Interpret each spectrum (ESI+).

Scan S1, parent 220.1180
**MAJOR** 220.1177 [C9H18NO5+ (precursor)]
**MODERATE** 90.0543 [C3H8NO2+], 184.0968 [C9H14NO3+], 202.1070 [C9H16NO4+]
**MINOR** 98.0239 [C4H4NO2+], 116.0337 [C4H6NO3+], 124.0730, 142.0865 [C7H12NO2+], 195.0186, 203.1072
[M+H]+, C9H17NO5, CC(C)(CO)C(O)C(=O)NCCC(=O)O, pantothenic acid [level 2]. Class: Organic oxygen compounds > Organooxygen compounds. Eluted at 1.7 min.

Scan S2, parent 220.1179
**MAJOR** 220.1176 [C9H18NO5+ (precursor)]
**MODERATE** 90.0551 [C3H8NO2+], 184.0950, 202.1072 [C9H16NO4+]
**MINOR** 98.0237 [C4H4NO2+], 116.0319, 124.0754 [C7H10NO+], 142.0857 [C7H12NO2+], 195.0171, 203.1062
Level 2: pantothenic acid | C9H17NO5 | [M+H]+ | CC(C)(CO)C(O)C(=O)NCCC(=O)O. Eluted at 1.7 min.

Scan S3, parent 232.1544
**MAJOR** 232.1546 [C11H22NO4+ (precursor)]
**MODERATE** 85.0280 [C4H5O2+], 173.0804 [C8H13O4+]
**MINOR** 144.1018 [C7H14NO2+], 157.1262, 174.0827, 175.1289, 210.9987
Lipid: CAR 4:0 (C11H21NO4, [M+H]+). Eluted at 1.7 min.

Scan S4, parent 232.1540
**MAJOR** 232.1546 [C11H22NO4+ (precursor)]
**MODERATE** 85.0286 [C4H5O2+], 173.0799 [C8H13O4+]
**MINOR** 86.0366, 144.1011 [C7H14NO2+], 174.0846, 175.1342, 187.1492, 188.9243, 209.0347
acylcarnitine; CAR 4:0; C11H21NO4; [M+H]+. Eluted at 1.6 min.

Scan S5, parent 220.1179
**MAJOR** 220.1182 [C9H18NO5+ (precursor)]
**MODERATE** 90.0551 [C3H8NO2+], 124.0761 [C7H10NO+], 184.0962 [C9H14NO3+], 202.1070 [C9H16NO4+]
**MINOR** 98.0242 [C4H4NO2+], 103.0773, 116.0332 [C4H6NO3+], 142.0858 [C7H12NO2+], 203.1093
Neutral formula C9H17NO5 ([M+H]+); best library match pantothenic acid, SMILES CC(C)(CO)C(O)C(=O)NCCC(=O)O. Belongs to Organic oxygen compounds / Organooxygen compounds. Eluted at 1.7 min.

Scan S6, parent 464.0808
**MAJOR** 252.0723 [C9H10N5O4+], 464.0802 [C14H19N5O11P+ (precursor)]
**MODERATE** 162.0770 [C7H8N5+], 188.0580, 192.0503 [C6H10NO6+], 234.0617 [C9H8N5O3+], 253.0743
**MINOR** 136.0612, 206.0679
[M+H]+, C14H18N5O11P, O=C(O)CC(Nc1ncnc2c1ncn2C1OC(COP(=O)(O)O)C(O)C1O)C(=O)O, 2-[[9-[(2S,3S,4R,5R)-3,4-dihydroxy-5-(phosphonooxymethyl)oxolan-2-yl]purin-6-yl]amino]butanedioic acid [level 2]. Eluted at 1.6 min.

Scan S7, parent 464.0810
**MAJOR** 252.0726 [C9H10N5O4+], 464.0804 [C14H19N5O11P+ (precursor)]
**MODERATE** 136.0619 [C5H6N5+ protonated adenine], 162.0781, 188.0568 [C8H6N5O+], 192.0515 [C7H6N5O2+], 206.0672 [C8H8N5O2+], 234.0620 [C9H8N5O3+], 253.0752
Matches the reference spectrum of 2-[[9-[(2S,3S,4R,5R)-3,4-dihydroxy-5-(phosphonooxymethyl)oxolan-2-yl]purin-6-yl]amino]butanedioic acid. Formula C14H18N5O11P, ion [M+H]+, structure O=C(O)CC(Nc1ncnc2c1ncn2C1OC(COP(=O)(O)O)C(O)C1O)C(=O)O. Class: Nucleosides, nucleotides, and analogues > Purine nucleotides. Eluted at 1.6 min.

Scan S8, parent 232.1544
**MAJOR** 232.1543 [C11H22NO4+ (precursor)]
**MODERATE** 85.0284 [C4H5O2+], 173.0802 [C8H13O4+]
**MINOR** 86.0304, 144.1030, 174.0857
C11H21NO4, seen as [M+H]+: CAR 4:0. Branching and the place of the chain on the backbone are not determined. Belongs to acylcarnitine. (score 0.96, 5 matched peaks). Eluted at 1.7 min.

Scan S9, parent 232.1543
**MAJOR** 85.0285 [C4H5O2+], 232.1542 [C11H22NO4+ (precursor)]
**MODERATE** 173.0808 [C8H13O4+]
**MINOR** 86.0312, 144.1017 [C7H14NO2+], 174.0813
CAR 4:0, C11H21NO4, [M+H]+ (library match). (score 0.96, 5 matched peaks). Eluted at 1.8 min.

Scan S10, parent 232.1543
**MAJOR** 232.1541 [C11H22NO4+ (precursor)]
**MODERATE** 85.0279 [C4H5O2+], 173.0800 [C8H13O4+]
**MINOR** 96.0772, 140.0025, 144.1026 [C7H14NO2+], 149.0683, 158.0114, 173.0397, 175.1339
Fragments are those of a acylcarnitine. Mass fits CAR 4:0, C11H21NO4, as [M+H]+. Eluted at 1.6 min.

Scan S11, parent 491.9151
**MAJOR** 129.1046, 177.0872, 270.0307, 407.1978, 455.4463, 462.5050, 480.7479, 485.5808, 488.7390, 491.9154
Unknown. Eluted at 1.7 min.

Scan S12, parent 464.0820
**MAJOR** 252.0721, 464.0820 [C14H19N5O11P+ (precursor)]
**MODERATE** 136.0604 [C4H10NO4+], 162.0769 [C7H8N5+], 188.0561 [C8H6N5O+], 192.0507, 206.0677, 234.0634 [C7H13N3O4P+], 253.0732
**MINOR** 254.0792
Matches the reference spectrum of 2-[[9-[(2S,3S,4R,5R)-3,4-dihydroxy-5-(phosphonooxymethyl)oxolan-2-yl]purin-6-yl]amino]butanedioic acid. Formula C14H18N5O11P, ion [M+H]+, structure O=C(O)CC(Nc1ncnc2c1ncn2C1OC(COP(=O)(O)O)C(O)C1O)C(=O)O. Belongs to Purine nucleotides. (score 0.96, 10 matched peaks). Eluted at 1.5 min.

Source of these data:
Acquired on: maXis
Sample: run type: pooled QC
Project: CalTech murine model autism study
